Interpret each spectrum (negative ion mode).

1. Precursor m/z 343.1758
59.0137=100% = C2H3O2-
82.9505=21%
105.9912=20%
ID: The ion is C17H27O7-. tR 3.3 min. Collision energy 30.

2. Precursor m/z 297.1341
51.8979=30%
57.0343=32% = C3H5O-
59.0137=100% = C2H3O2-
253.2548=44%
264.9329=30%
ID: The ion is C15H21O6-. tR 3.3 min. Collision energy 30.

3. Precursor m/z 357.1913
59.0138=100% = C2H3O2-
87.0091=16% = C3H3O3-
91.9403=8%
113.0234=9% = C5H5O3-
143.0724=14%
275.2026=20%
357.1886=18% = precursor
ID: The ion is C18H29O7-. tR 3.3 min. Collision energy 30.

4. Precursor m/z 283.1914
57.0344=39% = C3H5O-
83.0502=73% = C5H7O-
196.1026=36%
201.0258=44%
283.1921=100% = precursor
ID: The ion is C16H27O4-. tR 3.3 min. Collision energy 30.

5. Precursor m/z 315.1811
59.0139=100% = C2H3O2-
71.9334=11%
87.0090=24% = C3H3O3-
264.9908=13%
315.1818=36% = precursor
ID: The ion is C16H27O6-. tR 3.3 min. Collision energy 30.

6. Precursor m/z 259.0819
56.8931=15%
57.0346=16% = C3H5O-
59.0140=57% = C2H3O2-
87.0085=100% = C3H3O3- loss of C8H12O4
99.0453=21% = C5H7O2- loss of C6H8O5
113.1085=14%
145.0507=14% = C6H9O4- loss of C5H6O3
215.0923=14% = C10H15O5- loss of CO2
ID: The ion is C11H15O7-. tR 3.3 min. Collision energy 30.

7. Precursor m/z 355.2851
59.0138=100% = C2H3O2-
93.9908=19%
275.1380=19%
302.7950=20%
355.2865=56% = precursor
ID: The ion is C21H39O4-. tR 3.3 min. Collision energy 30.

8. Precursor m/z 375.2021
59.0138=100% = C2H3O2-
87.0089=25% = C3H3O3-
97.9394=14%
135.0184=13%
138.8417=13%
143.0716=20% = C7H11O3-
262.1863=14%
361.8406=15%
ID: The ion is C18H31O8-. tR 3.3 min. Collision energy 30.

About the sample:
Species: Caenorhabditis elegans
Instrument: Thermo Orbitrap ID-X Tribrid
Study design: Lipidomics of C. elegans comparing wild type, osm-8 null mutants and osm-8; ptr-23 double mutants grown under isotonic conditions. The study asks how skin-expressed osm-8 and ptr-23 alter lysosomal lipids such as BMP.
Material: whole worms (day 1 adults)
Time: day 1 adult
Method: negative mode lipidomics, C18
Genotype: wild type
Medium: NGM plates with OP50, 51 mM NaCl
Title: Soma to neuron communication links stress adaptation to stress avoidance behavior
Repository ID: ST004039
